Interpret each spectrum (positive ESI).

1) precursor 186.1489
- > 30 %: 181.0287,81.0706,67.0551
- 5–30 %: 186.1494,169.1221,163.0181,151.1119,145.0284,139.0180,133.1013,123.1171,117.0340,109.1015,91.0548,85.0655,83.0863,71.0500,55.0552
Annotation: Composition C10H20NO2+; not identified further. Confidence 1.00. Collision energy 27.5.
Annotated peaks: 186.1494 C10H20NO2+ precursor | 169.1221 C10H17O2+ loss of NH3 | 151.1119 C10H15O+ loss of H2O + NH3 | 133.1013 C10H13+ loss of 2 H2O + NH3 | 123.1171 C9H15+ loss of CH5NO2 | 109.1015 C8H13+ loss of C2H7NO2 | 91.0548 C7H7+ loss of C3H13NO2 | 85.0655 C5H9O+ loss of C5H11NO | 83.0863 C6H11+ loss of C4H9NO2 | 81.0706 C6H9+ loss of C4H11NO2 | 71.0500 C4H7O+ loss of C6H13NO | 67.0551 C5H7+ loss of C5H13NO2 | 55.0552 C4H7+ loss of C6H13NO2

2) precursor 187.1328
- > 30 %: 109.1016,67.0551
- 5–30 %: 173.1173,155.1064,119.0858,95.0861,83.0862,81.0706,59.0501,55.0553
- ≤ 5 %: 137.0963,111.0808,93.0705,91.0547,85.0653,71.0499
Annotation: Likely formula C10H18O3 ([M+H]+, ion C10H19O3+). Confidence 0.99. Collision energy 27.5.
Annotated peaks: 173.1173 C9H17O3+ loss of CH2 | 155.1064 C9H15O2+ loss of CH4O | 137.0963 C9H13O+ loss of CH6O2 | 119.0858 C9H11+ loss of CH8O3 | 109.1016 C8H13+ loss of C2H6O3 | 95.0861 C7H11+ loss of C3H8O3 | 91.0547 C7H7+ loss of C3H12O3 | 83.0862 C6H11+ loss of C4H8O3 | 81.0706 C6H9+ loss of C4H10O3 | 67.0551 C5H7+ loss of C5H12O3 | 59.0501 C3H7O+ loss of C7H12O2 | 55.0553 C4H7+ loss of C6H12O3
Possible structures for C10H18O3 [M+H]+ (probability): 0.33 Methyl 9-oxononanoate, COC(=O)CCCCCCCC=O | 0.67 something else

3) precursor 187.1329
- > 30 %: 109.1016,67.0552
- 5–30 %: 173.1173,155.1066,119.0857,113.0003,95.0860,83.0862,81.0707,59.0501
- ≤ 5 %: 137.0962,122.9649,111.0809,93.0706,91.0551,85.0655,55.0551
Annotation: Likely formula C10H18O3 ([M+H]+, ion C10H19O3+). Confidence 0.98. Collision energy 27.5.
Annotated peaks: 173.1173 C9H17O3+ loss of CH2 | 155.1066 C9H15O2+ loss of CH4O | 137.0962 C9H13O+ loss of CH6O2 | 119.0857 C9H11+ loss of CH8O3 | 109.1016 C8H13+ loss of C2H6O3 | 95.0860 C7H11+ loss of C3H8O3 | 85.0655 C5H9O+ loss of C5H10O2 | 83.0862 C6H11+ loss of C4H8O3 | 81.0707 C6H9+ loss of C4H10O3 | 67.0552 C5H7+ loss of C5H12O3 | 59.0501 C3H7O+ loss of C7H12O2 | 55.0551 C4H7+ loss of C6H12O3
Possible structures for C10H18O3 [M+H]+ (probability): 0.33 Methyl 9-oxononanoate, COC(=O)CCCCCCCC=O | 0.67 something else

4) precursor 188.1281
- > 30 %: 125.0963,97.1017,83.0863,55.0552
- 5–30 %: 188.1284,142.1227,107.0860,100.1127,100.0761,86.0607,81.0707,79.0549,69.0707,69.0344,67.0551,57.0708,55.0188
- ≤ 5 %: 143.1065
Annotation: Likely formula C9H17NO3 ([M+H]+, ion C9H18NO3+). Likely class: Fatty Acyls. Confidence 0.94. Collision energy 27.5.
Annotated peaks: 188.1284 C9H18NO3+ precursor | 142.1227 C8H16NO+ loss of CH2O2 | 125.0963 C8H13O+ loss of CH5NO2 | 107.0860 C8H11+ loss of CH7NO3 | 100.1127 C6H14N+ loss of C3H4O3 | 100.0761 C5H10NO+ loss of C4H8O2 | 97.1017 C7H13+ loss of C2H5NO3 | 86.0607 C4H8NO+ loss of C5H10O2 | 83.0863 C6H11+ loss of C3H7NO3 | 81.0707 C6H9+ loss of C3H9NO3 | 79.0549 C6H7+ loss of C3H11NO3 | 69.0707 C5H9+ loss of C4H9NO3 | 69.0344 C4H5O+ loss of C5H13NO2 | 67.0551 C5H7+ loss of C4H11NO3 | 57.0708 C4H9+ loss of C5H9NO3 | 55.0552 C4H7+ loss of C5H11NO3 | 55.0188 C3H3O+ loss of C6H15NO2

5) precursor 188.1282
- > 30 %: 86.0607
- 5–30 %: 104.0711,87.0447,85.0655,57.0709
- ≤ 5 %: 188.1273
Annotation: Likely formula C9H17NO3 ([M+H]+, ion C9H18NO3+). Confidence 0.98. Collision energy 27.5.
Annotated peaks: 188.1273 C9H18NO3+ precursor | 104.0711 C4H10NO2+ loss of C5H8O | 87.0447 C4H7O2+ loss of C5H11NO | 86.0607 C4H8NO+ loss of C5H10O2 | 85.0655 C5H9O+ loss of C4H9NO2 | 57.0709 C4H9+ loss of C5H9NO3

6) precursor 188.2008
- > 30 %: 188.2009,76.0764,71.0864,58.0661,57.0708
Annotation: Likely formula C11H25NO ([M+H]+, ion C11H26NO+). Likely class: Organonitrogen compounds. Confidence 1.00. Collision energy 27.5.
Annotated peaks: 188.2009 C11H26NO+ precursor | 76.0764 C3H10NO+ loss of C8H16 | 71.0864 C5H11+ loss of C6H15NO | 58.0661 C3H8N+ loss of C8H18O | 57.0708 C4H9+ loss of C7H17NO

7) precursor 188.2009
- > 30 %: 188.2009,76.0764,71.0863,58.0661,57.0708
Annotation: Likely formula C11H25NO ([M+H]+, ion C11H26NO+). Likely class: Organonitrogen compounds. Confidence 1.00. Collision energy 27.5.
Annotated peaks: 188.2009 C11H26NO+ precursor | 76.0764 C3H10NO+ loss of C8H16 | 71.0863 C5H11+ loss of C6H15NO | 58.0661 C3H8N+ loss of C8H18O | 57.0708 C4H9+ loss of C7H17NO

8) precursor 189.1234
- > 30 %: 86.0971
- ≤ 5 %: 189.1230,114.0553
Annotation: Likely formula C8H16N2O3 ([M+H]+, ion C8H17N2O3+). Confidence 0.91. Collision energy 27.5.
Annotated peaks: 189.1230 C8H17N2O3+ precursor | 86.0971 C5H12N+ loss of C3H5NO3
Possible structures for C8H16N2O3 [M+H]+ (probability): 0.20 Gly-Ile, CCC(C)C(NC(=O)CN)C(=O)O | 0.03 CCCNC(C)C(=O)NCC(=O)O (in silico) | 0.77 something else

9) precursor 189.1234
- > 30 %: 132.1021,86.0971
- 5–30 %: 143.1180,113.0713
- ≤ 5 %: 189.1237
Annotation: Likely formula C8H16N2O3 ([M+H]+, ion C8H17N2O3+). Confidence 0.97. Collision energy 27.5.
Annotated peaks: 189.1237 C8H17N2O3+ precursor | 143.1180 C7H15N2O+ loss of CH2O2 | 132.1021 C6H14NO2+ loss of C2H3NO | 113.0713 C5H9N2O+ loss of C3H8O2 | 86.0971 C5H12N+ loss of C3H5NO3
Possible structures for C8H16N2O3 [M+H]+ (probability): 0.15 Gly-Ile, CCC(C)C(NC(=O)CN)C(=O)O | 0.12 Gly-Leu, CC(C)CC(NC(=O)CN)C(=O)O | 0.73 something else

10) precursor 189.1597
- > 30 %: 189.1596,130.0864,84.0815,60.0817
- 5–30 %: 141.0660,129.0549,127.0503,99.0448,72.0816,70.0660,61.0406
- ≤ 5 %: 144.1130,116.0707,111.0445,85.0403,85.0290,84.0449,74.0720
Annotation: Composition C9H21N2O2+; not identified further. Confidence 1.00. Collision energy 27.5.
Annotated peaks: 189.1596 C9H21N2O2+ precursor | 130.0864 C6H12NO2+ loss of C3H9N | 99.0448 C5H7O2+ loss of C4H14N2 | 85.0403 C3H5N2O+ loss of C6H16O | 85.0290 C4H5O2+ loss of C5H16N2 | 84.0815 C5H10N+ loss of C4H11NO2 | 72.0816 C4H10N+ loss of C5H11NO2 | 70.0660 C4H8N+ loss of C5H13NO2 | 60.0817 C3H10N+ loss of C6H11NO2

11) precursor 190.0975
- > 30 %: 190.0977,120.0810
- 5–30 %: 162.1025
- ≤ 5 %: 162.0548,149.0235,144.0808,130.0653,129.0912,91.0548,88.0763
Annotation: Likely formula C10H11N3O ([M+H]+, ion C10H12N3O+). Confidence 0.97. Collision energy 27.5.
Annotated peaks: 190.0977 C10H12N3O+ precursor | 162.1025 C9H12N3+ loss of CO | 120.0810 C8H10N+ loss of C2H2N2O
Possible structures for C10H11N3O [M+H]+ (probability): 0.13 2-amino-4-benzyl-1,4-dihydroimidazol-5-one, NC1=NC(Cc2ccccc2)C(=O)N1 | 0.87 something else

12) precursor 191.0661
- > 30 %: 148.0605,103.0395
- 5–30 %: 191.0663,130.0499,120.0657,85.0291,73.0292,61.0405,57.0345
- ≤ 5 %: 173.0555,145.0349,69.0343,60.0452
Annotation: Likely formula C6H10N2O5 ([M+H]+, ion C6H11N2O5+). Confidence 0.90. Collision energy 27.5.
Annotated peaks: 191.0663 C6H11N2O5+ precursor | 148.0605 C5H10NO4+ loss of HNCO | 130.0499 C5H8NO3+ loss of CH3NO2 | 120.0657 C4H10NO3+ loss of C2HNO2 | 103.0395 C4H7O3+ loss of C2H4N2O2 | 85.0291 C4H5O2+ loss of C2H6N2O3 | 73.0292 C3H5O2+ loss of C3H6N2O3 | 60.0452 C2H6NO+ loss of C4H5NO4 | 57.0345 C3H5O+ loss of C3H6N2O4

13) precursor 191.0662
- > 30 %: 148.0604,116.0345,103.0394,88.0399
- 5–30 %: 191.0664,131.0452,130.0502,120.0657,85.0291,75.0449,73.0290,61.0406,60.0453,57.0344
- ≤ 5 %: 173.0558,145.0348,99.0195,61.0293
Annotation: Likely formula C6H10N2O5 ([M+H]+, ion C6H11N2O5+). Confidence 0.90. Collision energy 27.5.
Annotated peaks: 191.0664 C6H11N2O5+ precursor | 173.0558 C6H9N2O4+ loss of H2O | 148.0604 C5H10NO4+ loss of HNCO | 131.0452 C4H7N2O3+ loss of C2H4O2 | 130.0502 C5H8NO3+ loss of CH3NO2 | 120.0657 C4H10NO3+ loss of C2HNO2 | 116.0345 C4H6NO3+ loss of C2H5NO2 | 103.0394 C4H7O3+ loss of C2H4N2O2 | 88.0399 C3H6NO2+ loss of C3H5NO3 | 85.0291 C4H5O2+ loss of C2H6N2O3 | 75.0449 C3H7O2+ loss of C3H4N2O3 | 73.0290 C3H5O2+ loss of C3H6N2O3 | 61.0293 C2H5O2+ loss of C4H6N2O3 | 60.0453 C2H6NO+ loss of C4H5NO4 | 57.0344 C3H5O+ loss of C3H6N2O4

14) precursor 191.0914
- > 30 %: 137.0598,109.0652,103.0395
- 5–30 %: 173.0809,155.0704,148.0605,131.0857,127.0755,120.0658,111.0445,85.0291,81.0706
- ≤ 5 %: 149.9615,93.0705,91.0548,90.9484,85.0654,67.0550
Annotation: Likely formula C8H14O5 ([M+H]+, ion C8H15O5+). Confidence 0.93. Collision energy 27.5.
Annotated peaks: 173.0809 C8H13O4+ loss of H2O | 155.0704 C8H11O3+ loss of 2 H2O | 137.0598 C8H9O2+ loss of 3 H2O | 127.0755 C7H11O2+ loss of CH2O2 + H2O | 111.0445 C6H7O2+ loss of C2H8O3 | 109.0652 C7H9O+ loss of CH6O4 | 103.0395 C4H7O3+ loss of C4H8O2 | 93.0705 C7H9+ loss of CH6O5 | 85.0291 C4H5O2+ loss of C4H10O3 | 81.0706 C6H9+ loss of C2H6O5

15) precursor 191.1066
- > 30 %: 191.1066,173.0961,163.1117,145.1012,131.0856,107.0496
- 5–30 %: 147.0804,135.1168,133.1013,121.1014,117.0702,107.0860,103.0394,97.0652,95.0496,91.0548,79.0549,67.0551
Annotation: Composition C12H15O2+; not identified further. Confidence 1.00. Collision energy 27.5.
Annotated peaks: 191.1066 C12H15O2+ precursor | 173.0961 C12H13O+ loss of H2O | 163.1117 C11H15O+ loss of CO | 147.0804 C10H11O+ loss of C2H4O | 145.1012 C11H13+ loss of CH2O2 | 135.1168 C10H15+ loss of C2O2 | 133.1013 C10H13+ loss of C2H2O2 | 131.0856 C10H11+ loss of C2H4O2 | 121.1014 C9H13+ loss of C3H2O2 | 117.0702 C9H9+ loss of C3H6O2 | 107.0860 C8H11+ loss of C4H4O2 | 107.0496 C7H7O+ loss of C5H8O | 97.0652 C6H9O+ loss of C6H6O | 95.0496 C6H7O+ loss of C6H8O | 91.0548 C7H7+ loss of C5H8O2 | 79.0549 C6H7+ loss of C6H8O2 | 67.0551 C5H7+ loss of C7H8O2

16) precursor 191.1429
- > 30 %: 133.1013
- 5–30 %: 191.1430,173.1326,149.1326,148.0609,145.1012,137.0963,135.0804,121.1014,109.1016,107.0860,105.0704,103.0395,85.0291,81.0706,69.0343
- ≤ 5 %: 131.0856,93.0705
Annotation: Composition C13H19O+; not identified further. Confidence 1.00. Collision energy 27.5.
Annotated peaks: 191.1430 C13H19O+ precursor | 173.1326 C13H17+ loss of H2O | 149.1326 C11H17+ loss of C2H2O | 145.1012 C11H13+ loss of C2H6O | 137.0963 C9H13O+ loss of C4H6 | 135.0804 C9H11O+ loss of C4H8 | 133.1013 C10H13+ loss of C3H6O | 131.0856 C10H11+ loss of C3H8O | 121.1014 C9H13+ loss of C4H6O | 109.1016 C8H13+ loss of C5H6O | 107.0860 C8H11+ loss of C5H8O | 105.0704 C8H9+ loss of C5H10O | 93.0705 C7H9+ loss of C6H10O | 81.0706 C6H9+ loss of C7H10O | 69.0343 C4H5O+ loss of C9H14
Possible structures (probability): 0.08 CC1=CC(=O)CC(C)(C)C1C=CC(C)O as [M+H-H2O]+ | 0.05 4-(2,6,6-Trimethylcyclohexa-1,3-dienyl)but-3-en-2-one, CC(=O)C=CC1=C(C)C=CCC1(C)C as [M+H]+ | 0.04 CC(=O)C=CC1C(C)=CCC(O)C1(C)C as [M+H-H2O]+ | 0.03 Megastigmatrienone, C=CC=CC1C(C)=CC(=O)CC1(C)C as [M+H]+ | 0.80 something else

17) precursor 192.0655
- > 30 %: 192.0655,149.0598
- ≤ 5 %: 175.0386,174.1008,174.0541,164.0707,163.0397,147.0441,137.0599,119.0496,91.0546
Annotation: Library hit: noroxyhydrastinine; C10H9NO3; [M+H]+; c12cc3c(cc1CCNC2=O)OCO3. Collision energy 27.5.
Annotated peaks: 192.0655 C10H10NO3+ precursor | 175.0386 C10H7O3+ loss of NH3 | 164.0707 C9H10NO2+ loss of CO | 163.0397 C9H7O3+ loss of CH3N | 149.0598 C9H9O2+ loss of HNCO | 147.0441 C9H7O2+ loss of CH3NO | 137.0599 C8H9O2+ loss of C2HNO | 119.0496 C8H7O+ loss of C2H3NO2 | 91.0546 C7H7+ benzyl/tropylium

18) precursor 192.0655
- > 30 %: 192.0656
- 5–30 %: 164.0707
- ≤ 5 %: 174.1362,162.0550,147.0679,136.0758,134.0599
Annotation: Composition C10H10NO3+; not identified further. Confidence 0.99. Collision energy 27.5.
Annotated peaks: 192.0656 C10H10NO3+ precursor | 164.0707 C9H10NO2+ loss of CO | 162.0550 C9H8NO2+ loss of CH2O | 134.0599 C8H8NO+ loss of C2H2O2

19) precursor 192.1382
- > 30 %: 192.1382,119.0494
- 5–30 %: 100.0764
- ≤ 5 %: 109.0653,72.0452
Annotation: [M+H]+ of DEET (C12H17NO); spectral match. CCN(CC)C(=O)c1cccc(C)c1. Collision energy 27.5.
Annotated peaks: 192.1382 C12H18NO+ precursor | 119.0494 C8H7O+ (piece *C(=O)c1cccc(C)c1) | 109.0653 C7H9O+ loss of C5H9N | 100.0764 C5H10NO+ (piece *C(=O)N(CC)CC) | 72.0452 C3H6NO+ loss of C9H12

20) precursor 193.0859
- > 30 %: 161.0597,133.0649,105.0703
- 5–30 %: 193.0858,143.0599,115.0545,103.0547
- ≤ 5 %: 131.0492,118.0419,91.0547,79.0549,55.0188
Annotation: Composition C11H13O3+; not identified further. Confidence 1.00. Collision energy 27.5.
Annotated peaks: 193.0858 C11H13O3+ precursor | 161.0597 C10H9O2+ loss of CH4O | 133.0649 C9H9O+ loss of C2H4O2 | 115.0545 C9H7+ loss of C2H6O3 | 105.0703 C8H9+ loss of C3H4O3 | 103.0547 C8H7+ loss of C3H6O3 | 79.0549 C6H7+ loss of C5H6O3

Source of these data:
Organism listed for the study: Astragalus membranaceus
Instrument: Q Exactive
Project: Reference metabolome of Astragalus membranaceus, several tissues, redundant spectra removed
